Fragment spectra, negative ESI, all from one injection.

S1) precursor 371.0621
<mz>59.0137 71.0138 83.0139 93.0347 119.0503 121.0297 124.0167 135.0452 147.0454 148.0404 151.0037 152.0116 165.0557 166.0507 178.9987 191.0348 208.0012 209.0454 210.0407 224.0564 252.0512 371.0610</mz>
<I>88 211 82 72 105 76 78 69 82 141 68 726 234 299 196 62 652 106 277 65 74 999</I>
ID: Assigned ions: 209.0454 C10H9O5-, 165.0557 C9H9O3-, 71.0138 C3H3O2-. C15H15O11-; most likely C15H16O11 as [M-H]-. No structure assigned. Collision energy 27.5.
Chance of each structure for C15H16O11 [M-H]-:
O=c1oc2cc(OC3OC(CO)C(O)C(O)C3O)cc(O)c2c(O)c1O: 18%
other: 82%

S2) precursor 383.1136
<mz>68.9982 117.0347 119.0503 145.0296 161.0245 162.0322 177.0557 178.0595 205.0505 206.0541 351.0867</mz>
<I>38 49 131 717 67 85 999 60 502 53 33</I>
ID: Peaks explained: 205.0505 C11H9O4-, 177.0557 C10H9O3-, 161.0245 C9H5O3-, 145.0296 C9H5O2-, 119.0503 C8H7O-, 117.0347 C8H5O-. The ion is C21H19O7-. Collision energy 27.5.

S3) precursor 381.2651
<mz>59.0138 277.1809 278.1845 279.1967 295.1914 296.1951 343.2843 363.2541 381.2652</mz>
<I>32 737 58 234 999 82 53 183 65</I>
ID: C22H37O5-; most likely C22H38O5 as [M-H]-. No structure assigned. Collision energy 27.5.

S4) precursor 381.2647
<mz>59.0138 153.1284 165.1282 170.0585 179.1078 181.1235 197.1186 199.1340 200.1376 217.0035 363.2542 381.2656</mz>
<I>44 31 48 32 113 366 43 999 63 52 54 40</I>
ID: The ion is C22H37O5-. Collision energy 27.5.

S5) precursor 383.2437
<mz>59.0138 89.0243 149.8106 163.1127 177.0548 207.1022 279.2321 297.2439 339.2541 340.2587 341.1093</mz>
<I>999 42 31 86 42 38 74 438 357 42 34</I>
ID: Fragments: 339.2541 C20H35O4-, 297.2439 C18H33O3-, 163.1127 C11H15O-, 59.0138 C2H3O2-. C21H35O6-; most likely C21H36O6 as [M-H]-. No structure assigned. Collision energy 27.5.

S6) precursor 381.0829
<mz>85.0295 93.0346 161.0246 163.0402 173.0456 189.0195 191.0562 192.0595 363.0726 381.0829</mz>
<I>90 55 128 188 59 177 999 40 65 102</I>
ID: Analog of Chlorogenic Acid (O=C(C=Cc1ccc(O)c(O)c1)OC1CC(O)(C(=O)O)CC(O)C1O); mass difference +27.9949, +CO. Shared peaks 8, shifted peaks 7. So [M-H]- of C17H18O10. The link is tentative. Collision energy 27.5.

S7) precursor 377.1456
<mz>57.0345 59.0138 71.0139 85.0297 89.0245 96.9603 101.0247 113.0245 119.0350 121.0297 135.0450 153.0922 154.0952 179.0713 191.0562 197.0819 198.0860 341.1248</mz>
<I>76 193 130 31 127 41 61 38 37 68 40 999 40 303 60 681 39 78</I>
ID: C16H25O10-; most likely C16H26O10 as [M-H]-. No structure assigned. Collision energy 27.5.

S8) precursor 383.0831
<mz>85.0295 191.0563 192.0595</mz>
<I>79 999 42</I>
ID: Tentative composition C13H19O13-. Collision energy 27.5.

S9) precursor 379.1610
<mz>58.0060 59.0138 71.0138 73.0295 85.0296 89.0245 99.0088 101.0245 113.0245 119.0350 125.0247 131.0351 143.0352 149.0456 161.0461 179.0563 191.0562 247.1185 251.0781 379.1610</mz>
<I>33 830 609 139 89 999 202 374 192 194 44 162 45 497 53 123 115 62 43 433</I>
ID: The ion is C16H27O10-. Class: Fatty Acyls. Collision energy 27.5.

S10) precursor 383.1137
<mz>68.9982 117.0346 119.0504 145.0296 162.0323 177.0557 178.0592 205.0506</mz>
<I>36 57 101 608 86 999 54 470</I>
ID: Main product ions: 205.0506 C11H9O4-, 177.0557 C10H9O3-, 145.0296 C9H5O2-, 119.0504 C8H7O-, 117.0346 C8H5O-. The ion is C21H19O7-. Collision energy 27.5.

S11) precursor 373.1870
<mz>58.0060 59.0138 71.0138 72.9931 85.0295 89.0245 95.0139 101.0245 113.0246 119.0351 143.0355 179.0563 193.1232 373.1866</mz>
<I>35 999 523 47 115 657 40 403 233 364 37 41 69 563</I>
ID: Fragment formulas: 119.0351 C4H7O4-, 113.0246 C5H5O3-, 101.0245 C4H5O3-, 89.0245 C3H5O3-, 71.0138 C3H3O2-, 59.0138 C2H3O2-. Putatively 2-[2-[(Z)-pent-2-enyl]-3-[3,4,5-trihydroxy-6-(hydroxymethyl)oxan-2-yl]oxycyclopentyl]acetic acid (C18H30O8, [M-H]-): C(O)C1OC(OC2CCC(CC(=O)O)C2CC=CCC)C(O)C(O)C1O Stereochemistry is not determined. Collision energy 27.5.

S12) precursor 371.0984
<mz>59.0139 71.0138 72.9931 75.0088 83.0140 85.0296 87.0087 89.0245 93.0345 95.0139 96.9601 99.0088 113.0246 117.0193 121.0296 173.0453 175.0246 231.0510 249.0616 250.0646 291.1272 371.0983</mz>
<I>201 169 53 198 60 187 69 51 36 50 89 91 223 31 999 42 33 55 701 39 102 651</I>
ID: The precursor loses C7H6O2 (benzoic acid) to 249.0616. Characteristic ions: 113.0246 hexuronic-acid or hexose ring fragment, 59.0139 acetate or sugar cross-ring ion. [M-H]- of 6-(3-benzoyloxy-2-hydroxypropoxy)-3,4,5-trihydroxyoxane-2-carboxylic acid (C16H20O10); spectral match. OC1C(O)C(OCC(O)COC(=O)c2ccccc2)OC(C(=O)O)C1O A positional isomer or stereoisomer could give the same spectrum. Collision energy 27.5.

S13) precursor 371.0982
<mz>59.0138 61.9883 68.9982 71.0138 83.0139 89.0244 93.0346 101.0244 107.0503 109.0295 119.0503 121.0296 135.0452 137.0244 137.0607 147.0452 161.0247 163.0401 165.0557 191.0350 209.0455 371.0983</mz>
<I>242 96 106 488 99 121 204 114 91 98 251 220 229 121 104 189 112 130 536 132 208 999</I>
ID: Peaks explained: 165.0557 C9H9O3-, 119.0503 C8H7O-, 71.0138 C3H3O2-, 59.0138 C2H3O2-. The ion is C16H19O10-. Collision energy 27.5.

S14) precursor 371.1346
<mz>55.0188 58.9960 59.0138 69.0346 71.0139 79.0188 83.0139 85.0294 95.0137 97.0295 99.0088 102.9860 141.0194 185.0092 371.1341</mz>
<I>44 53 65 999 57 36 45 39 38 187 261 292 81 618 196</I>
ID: C17H23O9-; most likely C17H24O9 as [M-H]-. No structure assigned. Collision energy 27.5.

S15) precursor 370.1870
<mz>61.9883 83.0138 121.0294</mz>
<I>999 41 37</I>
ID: Precursor ion composition C18H28NO7-; no structure assigned. Collision energy 27.5.

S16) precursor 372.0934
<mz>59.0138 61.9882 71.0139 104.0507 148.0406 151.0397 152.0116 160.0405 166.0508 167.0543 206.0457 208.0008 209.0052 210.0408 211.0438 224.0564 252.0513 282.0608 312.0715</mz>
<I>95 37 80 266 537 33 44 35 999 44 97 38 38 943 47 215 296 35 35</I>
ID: C15H18NO10-; most likely C15H19NO10 as [M-H]-. No structure assigned. Collision energy 27.5.

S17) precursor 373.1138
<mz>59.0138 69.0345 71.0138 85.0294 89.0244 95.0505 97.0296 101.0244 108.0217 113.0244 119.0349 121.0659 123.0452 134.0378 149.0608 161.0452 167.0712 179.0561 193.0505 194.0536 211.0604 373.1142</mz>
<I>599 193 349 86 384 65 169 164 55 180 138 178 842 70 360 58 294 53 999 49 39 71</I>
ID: C16H21O10-; most likely C16H22O10 as [M-H]-. No structure assigned. Class: Organooxygen compounds. Collision energy 27.5.
Chance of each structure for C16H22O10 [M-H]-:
Secologanic acid, C=CC1C(OC2OC(CO)C(O)C(O)C2O)OC=C2C(=O)OC(O)CC21: 8%
Secologanate, C=CC1C(OC2OC(CO)C(O)C(O)C2O)OC=C(C(=O)O)C1CC=O: 4%
other: 88%

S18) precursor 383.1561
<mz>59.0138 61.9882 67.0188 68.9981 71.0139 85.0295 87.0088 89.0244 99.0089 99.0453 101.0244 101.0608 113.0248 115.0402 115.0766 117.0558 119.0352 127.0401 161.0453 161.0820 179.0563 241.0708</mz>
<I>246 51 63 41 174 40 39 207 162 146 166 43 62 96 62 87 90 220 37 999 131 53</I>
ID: The ion is C15H27O11-. Collision energy 27.5.

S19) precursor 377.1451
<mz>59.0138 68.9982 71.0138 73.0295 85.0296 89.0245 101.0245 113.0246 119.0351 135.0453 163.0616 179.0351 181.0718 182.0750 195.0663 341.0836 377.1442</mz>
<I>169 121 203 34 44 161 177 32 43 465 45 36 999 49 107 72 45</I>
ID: The ion is C16H25O10-. Collision energy 27.5.

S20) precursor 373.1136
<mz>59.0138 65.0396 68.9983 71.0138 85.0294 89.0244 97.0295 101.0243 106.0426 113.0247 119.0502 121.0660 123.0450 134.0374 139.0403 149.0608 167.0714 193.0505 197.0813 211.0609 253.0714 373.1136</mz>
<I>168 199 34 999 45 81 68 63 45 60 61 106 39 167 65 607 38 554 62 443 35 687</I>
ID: Assigned ions: 149.0608 C9H9O2-, 71.0138 C3H3O2-. C16H21O10-; most likely C16H22O10 as [M-H]-. No structure assigned. Collision energy 27.5.
Chance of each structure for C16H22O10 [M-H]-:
Geniposidic acid, O=C(O)C1=COC(OC2OC(CO)C(O)C(O)C2O)C2C(CO)=CCC12: 10%
other: 90%

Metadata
Study organism: Gardenia jasminoides
Acquired on: Q Exactive
Title: Reference metabolome of Gardenia jasminoides, several tissues, redundant spectra removed
